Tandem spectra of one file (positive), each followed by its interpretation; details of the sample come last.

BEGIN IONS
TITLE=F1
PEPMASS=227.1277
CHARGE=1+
71.0495 147 C4H7O+ loss of C8H12O3
81.0701 89 C6H9+ loss of C6H10O4
82.0653 88
85.0649 92 C5H9O+ loss of C7H10O3
93.0699 106 C7H9+ loss of C5H10O4
95.0491 96 C6H7O+ loss of C6H12O3
95.0856 101 C7H11+ loss of C5H8O4
97.0649 97 C6H9O+ loss of C6H10O3
99.0441 273 C5H7O2+ loss of C7H12O2
99.0806 95 C6H11O+ loss of C6H8O3
107.0856 149 C8H11+ loss of C4H8O4
109.0650 120 C7H9O+ loss of C5H10O3
109.1014 999 C8H13+ loss of C4H6O4
110.1046 104
111.0806 90 C7H11O+ loss of C5H8O3
121.0651 81 C8H9O+ loss of C4H10O3
121.1014 165 C9H13+ loss of C3H6O4
123.0806 360 C8H11O+ loss of C4H8O3
125.0600 236 C7H9O2+ loss of C5H10O2
127.0757 88 C7H11O2+ loss of C5H8O2
127.1120 365 C8H15O+ loss of C4H4O3
133.1015 117 C10H13+ loss of C2H6O4
135.0808 85 C9H11O+ loss of C3H8O3
149.0964 157 C10H13O+ loss of C2H6O3
149.1327 116 C11H17+ loss of CH2O4
151.0754 112 C9H11O2+ loss of C3H8O2
151.1119 205 C10H15O+ loss of C2H4O3
165.0913 106 C10H13O2+ loss of C2H6O2
167.0704 143 C9H11O3+ loss of C3H8O
167.1068 134 C10H15O2+ loss of C2H4O2
181.1225 96 C11H17O2+ loss of CH2O2
191.1072 81 C12H15O2+ loss of 2 H2O
191.1433 101
209.1176 88 C12H17O3+ loss of H2O
209.1539 138
227.1256 406 C12H19O4+ precursor
END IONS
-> The ion is C12H19O4+. Confidence 0.99. Observed at 122 s.

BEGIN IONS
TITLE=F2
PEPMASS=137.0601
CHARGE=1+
55.0184 105 C3H3O+ loss of C5H6O
55.0548 33 C4H7+ loss of C4H2O2
55.9348 18
65.0388 5
67.0546 40 C5H7+ loss of C3H2O2
69.0339 6 C4H5O+ loss of C4H4O
69.0702 14
72.9374 9
77.0388 5
79.0544 23 C6H7+ loss of C2H2O2
81.0700 50 C6H9+ loss of C2O2
83.0493 7 C5H7O+ loss of C3H2O
83.0857 58
88.9685 5
91.0542 55 C7H7+ loss of CH2O2
93.0700 50 C7H9+ loss of CO2
94.0415 36 C6H6O+•
95.0491 35 C6H7O+ loss of C2H2O
95.0856 30
96.0444 7
97.0648 14
107.0492 6 C7H7O+ loss of CH2O
108.0809 8
109.0650 29 C7H9O+ loss of CO
109.1012 19
110.0602 14
111.0805 56
113.9638 12
114.9714 10
119.0857 12
121.0649 12
122.0364 133 C7H6O2+•
122.0730 7
123.0396 9
128.9510 49
137.0601 999 C8H9O2+ precursor
END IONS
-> The ion is C8H9O2+. Confidence 0.98. Observed at 122 s.

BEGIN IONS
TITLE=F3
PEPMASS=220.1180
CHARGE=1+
93.0699 95 C7H9+ loss of C2H9NO5
111.0806 104 C7H11O+ loss of C2H7NO4
121.0650 31
139.0757 999 C8H11O2+ loss of CH7NO3
140.0791 96
167.0704 733 C9H11O3+ loss of 2 H2O + NH3
167.1067 41
168.0737 80
185.0812 83 C9H13O4+ loss of H2O + NH3
203.1284 31
END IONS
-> Likely formula C9H14O5 ([M+NH4]+, ion C9H18NO5+). Confidence 0.99. Observed at 123 s.
Ranked candidates for C9H14O5 [M+NH4]+: 4-oxononanedioic acid, O=C(O)CCCCC(=O)CCC(=O)O, p=5% | 5-oxononanedioic acid, O=C(O)CCCC(=O)CCCC(=O)O, p=5% | other, p=90%

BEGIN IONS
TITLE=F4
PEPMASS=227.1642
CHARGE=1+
71.0494 135 C4H7O+ loss of C9H16O2
81.0701 89 C6H9+ loss of C7H14O3
85.0649 87 C5H9O+ loss of C8H14O2
93.0700 113 C7H9+ loss of C6H14O3
95.0492 836 C6H7O+ loss of C7H16O2
95.0856 110 C7H11+ loss of C6H12O3
99.0441 394 C5H7O2+ loss of C8H16O
99.0805 105 C6H11O+ loss of C7H12O2
107.0857 136 C8H11+ loss of C5H12O3
109.0650 214 C7H9O+ loss of C6H14O2
109.1014 999 C8H13+ loss of C5H10O3
110.1048 71
111.0806 75 C7H11O+ loss of C6H12O2
119.0858 84 C9H11+ loss of C4H12O3
121.1014 114 C9H13+ loss of C4H10O3
123.0807 347 C8H11O+ loss of C5H12O2
125.0600 244 C7H9O2+ loss of C6H14O
127.0757 82 C7H11O2+ loss of C6H12O
127.1120 297 C8H15O+ loss of C5H8O2
131.0860 69 C10H11+ loss of C3H12O3
133.1015 135 C10H13+ loss of C3H10O3
135.0809 123
141.0913 79 C8H13O2+ loss of C5H10O
149.0963 113 C10H13O+ loss of C3H10O2
149.1327 103 C11H17+ loss of C2H6O3
151.0757 105
151.1119 244 C10H15O+ loss of C3H8O2
153.0912 250 C9H13O2+ loss of C4H10O
165.0911 84 C10H13O2+ loss of C3H10O
167.0705 140
167.1068 84 C10H15O2+ loss of C3H8O
169.1225 121 C10H17O2+ loss of C3H6O
181.1223 77 C11H17O2+ loss of C2H6O
193.0867 83
209.1540 122 C13H21O2+ loss of H2O
210.1127 143
END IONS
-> The ion is C13H23O3+. Confidence 0.99. Observed at 123 s.

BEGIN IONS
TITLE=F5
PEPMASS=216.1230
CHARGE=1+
55.0547 55 C4H7+ loss of C6H11NO4
72.0811 999 C4H10N+ loss of C6H8O4
93.0699 41 C7H9+ loss of C3H9NO4
97.0649 34
99.0441 45 C5H7O2+ loss of C5H11NO2
107.0857 78 C8H11+ loss of C2H7NO4
111.0806 78 C7H11O+ loss of C3H7NO3
118.0864 39
125.0964 74 C8H13O+ loss of C2H5NO3
135.0808 41 C9H11O+ loss of CH7NO3
139.0757 45 C8H11O2+ loss of C2H7NO2
143.1070 36
144.0811 35
155.0704 34
163.0755 45 C10H11O2+ loss of 2 H2O + NH3
165.0912 37
181.0862 69 C10H13O3+ loss of H2O + NH3
183.1020 110
199.0970 196 C10H15O4+ loss of NH3
END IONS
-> The ion is C10H18NO4+. Confidence 1.00. Observed at 124 s.

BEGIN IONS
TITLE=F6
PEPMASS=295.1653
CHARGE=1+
55.0547 58 C4H7+
59.0496 10
83.0493 22 C5H7O+
86.0965 10
95.0604 20 C5H7N2+
101.0598 95 C5H9O2+ loss of C10H14N2O2
133.0764 32 C8H9N2+ loss of C7H14O4
136.0622 14
136.0761 61 C8H10NO+ loss of C7H13NO3
177.1025 20 C10H13N2O+ loss of C5H10O3
195.1134 287 C10H15N2O2+ loss of C5H8O2
196.1168 34
197.1290 9
295.1653 999 C15H23N2O4+ precursor
END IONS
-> The ion is C15H23N2O4+. Confidence 1.00. Observed at 126 s.

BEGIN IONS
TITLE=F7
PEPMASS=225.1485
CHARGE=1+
81.0700 311 C6H9+ loss of C7H12O3
83.0493 386 C5H7O+ loss of C8H14O2
85.0649 492 C5H9O+ loss of C8H12O2
93.0700 418 C7H9+ loss of C6H12O3
95.0492 500 C6H7O+ loss of C7H14O2
95.0856 317 C7H11+ loss of C6H10O3
99.0441 740 C5H7O2+ loss of C8H14O
101.0598 327 C5H9O2+ loss of C8H12O
105.0701 322 C8H9+ loss of C5H12O3
107.0857 619 C8H11+ loss of C5H10O3
109.0650 565 C7H9O+ loss of C6H12O2
109.1014 608 C8H13+ loss of C5H8O3
111.0806 567 C7H11O+ loss of C6H10O2
119.0858 400 C9H11+ loss of C4H10O3
121.1014 531 C9H13+ loss of C4H8O3
123.0807 711 C8H11O+ loss of C5H10O2
125.0600 999 C7H9O2+ loss of C6H12O
125.0965 343 C8H13O+ loss of C5H8O2
125.1077 336
127.0756 517 C7H11O2+ loss of C6H10O
135.0808 318 C9H11O+ loss of C4H10O2
139.0758 438 C8H11O2+ loss of C5H10O
148.0759 511
149.0963 919 C10H13O+ loss of C3H8O2
163.1117 312 C11H15O+ loss of C2H6O2
167.0705 405 C9H11O3+ loss of C4H10
167.1069 552 C10H15O2+ loss of C3H6O
176.0710 564
181.1225 351 C11H17O2+ loss of C2H4O
191.1070 360 C12H15O2+ loss of CH6O
194.0817 523
203.0595 570
207.1385 774 C13H19O2+ loss of H2O
208.1335 596
209.0812 483
210.0400 330
END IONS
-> Likely formula C13H20O3 ([M+H]+, ion C13H21O3+). Confidence 0.92. Observed at 127 s.

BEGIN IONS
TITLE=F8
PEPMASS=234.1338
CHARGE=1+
79.0544 53 C6H7+ loss of C4H13NO5
81.0701 40
85.0285 30
93.0700 136 C7H9+ loss of C3H11NO5
95.0492 67 C6H7O+ loss of C4H13NO4
97.0650 39
107.0857 208 C8H11+ loss of C2H9NO5
109.1015 38
111.0806 125 C7H11O+ loss of C3H9NO4
113.9639 37
117.0701 44 C9H9+ loss of CH11NO5
125.0600 261 C7H9O2+ loss of C3H11NO3
125.0964 158 C8H13O+ loss of C2H7NO4
127.1120 31
135.0808 320 C9H11O+ loss of CH9NO4
139.0758 175 C8H11O2+ loss of C2H9NO3
153.0912 999 C9H13O2+ loss of CH7NO3
154.0945 93
155.0705 88 C8H11O3+ loss of C2H9NO2
155.1068 37
157.0859 50 C8H13O3+ loss of C2H7NO2
163.0753 40 C10H11O2+ loss of H9NO3
167.0705 241 C9H11O3+ loss of CH9NO2
171.1017 473 C9H15O3+ loss of CH5NO2
172.1051 54
172.1335 33
176.0821 35
181.0862 215 C10H13O3+ loss of 2 H2O + NH3
181.1225 80
185.0814 87 C9H13O4+ loss of CH7NO
193.9307 72
199.0970 490 C10H15O4+ loss of H2O + NH3
199.1329 37
200.1003 53
201.1127 95
217.1071 172 C10H17O5+ loss of NH3
END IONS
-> The ion is C10H20NO5+. Confidence 1.00. Observed at 128 s.

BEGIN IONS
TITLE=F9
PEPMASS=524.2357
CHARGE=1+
72.0811 45
85.0286 35
86.0966 42
97.0286 36
116.0708 35
153.0550 137 C8H9O3+
167.0707 56 C9H11O3+
170.0574 83
185.0813 999 C9H13O4+
186.0847 87
195.1022 34
213.1127 121 C11H17O4+
263.0917 34
281.1021 34
END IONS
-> Likely formula C22H34O13 ([M+NH4]+, ion C22H38NO13+). Confidence 0.96. Observed at 128 s.

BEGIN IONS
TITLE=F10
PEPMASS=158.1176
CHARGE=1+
55.0547 64 C4H7+ loss of C4H9NO2
55.9349 17
69.0702 165 C5H9+ loss of C3H7NO2
70.0654 14
95.0856 18 C7H11+ loss of CH5NO2
97.0649 431 C6H9O+ loss of C2H7NO
97.1012 98 C7H13+ loss of CH3NO2
98.0682 26
106.9921 40
112.1122 17
113.9639 62
114.1279 38 C7H16N+ loss of CO2
125.0028 27
128.9510 28
131.9746 14
135.9458 15
140.1073 40 C8H14NO+ loss of H2O
158.1176 999 C8H16NO2+ precursor
END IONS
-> The ion is C8H16NO2+. Confidence 1.00. Observed at 129 s.

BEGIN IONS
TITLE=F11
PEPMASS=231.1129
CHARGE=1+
74.0239 57 C2H4NO2+ loss of C11H11N
130.0655 154 C9H8N+ indolylmethyl (quinolinium)
144.0811 72 C10H10N+ loss of C3H5NO2
146.0603 106 C9H8NO+ loss of C4H7NO
154.0653 58 C11H8N+ loss of C2H7NO2
158.0965 999 C11H12N+ loss of C2H3NO2
159.0998 110
168.0809 171 C12H10N+ loss of CH5NO2
188.0710 300 C11H10NO2+ loss of C2H5N
189.0744 41
214.0866 286 C13H12NO2+ loss of NH3
215.0900 44
231.1129 173 C13H15N2O2+ precursor
END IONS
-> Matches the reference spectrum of Tetrahydroharman-3-carboxylic acid. Formula C13H14N2O2, ion [M+H]+, structure CC1NC(C(=O)O)Cc2c1[nH]c1ccccc21. Observed at 129 s.

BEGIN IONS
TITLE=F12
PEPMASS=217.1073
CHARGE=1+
57.0340 105 C3H5O+ loss of C7H12O4
69.0702 486 C5H9+ loss of C5H8O5
72.0811 110
79.0544 153 C6H7+ loss of C4H10O5
81.0700 85 C6H9+ loss of C4H8O5
93.0699 82 C7H9+ loss of C3H8O5
95.0492 128 C6H7O+ loss of C4H10O4
95.0856 103 C7H11+ loss of C3H6O5
97.0649 256 C6H9O+ loss of C4H8O4
99.0442 189 C5H7O2+ loss of C5H10O3
107.0857 60 C8H11+ loss of C2H6O5
111.0806 119 C7H11O+ loss of C3H6O4
115.0756 79 C6H11O2+ loss of C4H6O3
119.0858 76 C9H11+ loss of CH6O5
121.0651 67 C8H9O+ loss of C2H8O4
123.0807 175 C8H11O+ loss of C2H6O4
125.0600 518 C7H9O2+ loss of C3H8O3
135.0808 105 C9H11O+ loss of CH6O4
137.0966 89 C9H13O+ loss of CH4O4
139.0758 202 C8H11O2+ loss of C2H6O3
143.0706 999 C7H11O3+ loss of C3H6O2
144.0740 93
149.0600 73 C9H9O2+ loss of CH8O3
153.0912 89 C9H13O2+ loss of CH2O2 + H2O
155.1069 129 C9H15O2+ loss of CH2O3
161.0809 144 C7H13O4+ loss of C3H4O
163.0754 96 C10H11O2+ loss of 3 H2O
165.0912 168
167.0704 116 C9H11O3+ loss of CH6O2
180.1386 77
181.0862 503 C10H13O3+ loss of 2 H2O
182.0897 157
183.1020 538
198.1495 122
199.0970 156 C10H15O4+ loss of H2O
217.1072 375 C10H17O5+ precursor
END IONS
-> The ion is C10H17O5+. Confidence 0.98. Observed at 130 s.

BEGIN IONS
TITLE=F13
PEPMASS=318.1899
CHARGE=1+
74.0967 80
83.0494 66 C5H7O+
85.0285 67 C4H5O2+
85.0649 102 C5H9O+
93.0700 114 C7H9+
95.0492 352 C6H7O+
99.0441 370 C5H7O2+
101.0599 134 C5H9O2+
107.0856 74 C8H11+
109.0650 158 C7H9O+
121.1014 67 C9H13+ loss of C6H15NO6
123.0807 95 C8H11O+ loss of C7H17NO5
125.0600 72 C7H9O2+ loss of C8H19NO4
130.0502 77
137.0963 83 C9H13O+ loss of C6H15NO5
141.0914 63 C8H13O2+ loss of C7H15NO4
153.0912 215 C9H13O2+ loss of C6H15NO4
155.1181 102
158.0450 63 C6H8NO4+ loss of C9H20O2
159.1129 77
160.1333 279 C8H18NO2+ loss of C7H10O4
165.0911 101 C10H13O2+ loss of C5H15NO4
167.1069 85 C10H15O2+ loss of C5H13NO4
181.0862 70
183.1020 213 C10H15O3+ loss of C5H13NO3
186.0401 85
194.0581 66
195.0609 69
203.0820 92
205.1227 96 C13H17O2+ loss of C2H11NO4
207.1021 81 C12H15O3+ loss of C3H13NO3
219.1380 71 C14H19O2+ loss of CH9NO4
247.1330 240 C15H19O3+ loss of H9NO3
265.1436 999 C15H21O4+ loss of 2 H2O + NH3
266.1469 183
283.1541 202 C15H23O5+ loss of H2O + NH3
END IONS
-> The ion is C15H28NO6+. Confidence 0.99. Observed at 131 s.

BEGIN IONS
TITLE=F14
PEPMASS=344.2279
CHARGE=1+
89.0597 999 C4H9O2+
90.0631 44
133.0862 577 C6H13O3+
134.0895 44
177.1124 102 C8H17O4+ loss of C6H17NO4
327.2014 181 C14H31O8+ loss of NH3
328.2048 35
END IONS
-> heptaethylene glycol, OCCOCCOCCOCCOCCOCCOCCO or a close isomer (C14H30O8, [M+NH4]+). Confidence 0.98. Observed at 132 s.
Ranked candidates for C14H30O8 [M+NH4]+: heptaethylene glycol, OCCOCCOCCOCCOCCOCCOCCO, p=48% | other, p=52%

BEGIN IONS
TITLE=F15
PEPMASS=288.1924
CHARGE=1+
72.0811 276 C4H10N+
86.0965 158 C5H12N+
95.0492 49 C6H7O+ loss of C7H19N3O3
99.0442 49 C5H7O2+ loss of C8H19N3O2
125.0602 38
129.1026 999 C6H13N2O+ loss of C7H13NO3
130.1059 71
132.1023 147 C6H14NO2+ loss of C7H12N2O2
141.0550 56 C7H9O3+ loss of C6H17N3O
157.0972 192 C7H13N2O2+ loss of C6H13NO2
185.0815 36
195.1023 40 C11H15O3+ loss of C2H11N3O
237.1123 46
253.1073 47
255.1230 40
END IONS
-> Likely formula C13H25N3O4 ([M+H]+, ion C13H26N3O4+). Confidence 0.95. Observed at 132 s.
Ranked candidates for C13H25N3O4 [M+H]+: Gly-Val-Leu, CC(C)CC(NC(=O)C(NC(=O)CN)C(C)C)C(=O)O, p=32% | Gly-Val-Ile, CCC(C)C(NC(=O)C(NC(=O)CN)C(C)C)C(=O)O, p=7% | other, p=61%

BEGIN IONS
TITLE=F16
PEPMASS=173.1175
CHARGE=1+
81.0700 199 C6H9+ loss of C3H8O3
95.0856 220 C7H11+ loss of C2H6O3
97.0649 999 C6H9O+ loss of C3H8O2
98.0682 66
123.0806 196 C8H11O+ loss of CH6O2
141.0913 833 C8H13O2+ loss of CH4O
142.0946 78
156.1019 39
END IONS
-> Likely formula C9H16O3 ([M+H]+, ion C9H17O3+). Confidence 0.96. Observed at 133 s.
Ranked candidates for C9H16O3 [M+H]+: methyl 3-(oxan-3-yl)propanoate, COC(=O)CCC1CCCOC1, p=11% | other, p=89%

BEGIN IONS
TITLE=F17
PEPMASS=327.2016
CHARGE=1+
70.0655 35
72.0811 35
86.0965 49
87.0441 30
89.0598 999 C4H9O2+
90.0631 49
99.0442 136 C5H7O2+
107.0494 37
116.0708 89
133.0863 514 C6H13O3+ loss of C8H18O5
134.0897 37
177.1125 81 C8H17O4+ loss of C6H14O4
180.1022 40
185.1653 33
210.1128 87
309.1813 45
END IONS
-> C14H30O8, seen as [M+H]+; assigned to heptaethylene glycol, OCCOCCOCCOCCOCCOCCOCCO. Confidence 0.97. Observed at 133 s.
Ranked candidates for C14H30O8 [M+H]+: heptaethylene glycol, OCCOCCOCCOCCOCCOCCOCCO, p=97% | other, p=3%

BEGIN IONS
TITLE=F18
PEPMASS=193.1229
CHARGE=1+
59.0496 337 C3H7O+ loss of C9H10O
71.0495 35
79.0544 41 C6H7+ loss of C6H10O2
81.0700 32
89.0598 61
91.0542 47 C7H7+ loss of C5H10O2
93.0700 170 C7H9+ loss of C5H8O2
95.0492 42 C6H7O+ loss of C6H10O
97.0649 64 C6H9O+ loss of C6H8O
98.0683 84
99.0442 39
105.0700 85 C8H9+ loss of C4H8O2
107.0493 80 C7H7O+ loss of C5H10O
107.0857 119 C8H11+ loss of C4H6O2
109.0650 51 C7H9O+ loss of C5H8O
117.0700 42 C9H9+ loss of C3H8O2
119.0859 37
123.0807 59 C8H11O+ loss of C4H6O
131.0859 35
133.0653 30
133.1015 279 C10H13+ loss of C2H4O2
135.0808 999 C9H11O+ loss of C3H6O
136.0842 101
141.0913 33
142.0947 120
147.0807 63 C10H11O+ loss of C2H6O
149.0962 35
151.1119 50 C10H15O+ loss of C2H2O
163.0754 48 C10H11O2+ loss of C2H6
167.0704 43
175.1121 113 C12H15O+ loss of H2O
179.0341 46
193.1228 78 C12H17O2+ precursor
END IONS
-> The ion is C12H17O2+. Confidence 1.00. Observed at 134 s.

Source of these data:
Source: Homo sapiens
Acquired on: Q Exactive
Study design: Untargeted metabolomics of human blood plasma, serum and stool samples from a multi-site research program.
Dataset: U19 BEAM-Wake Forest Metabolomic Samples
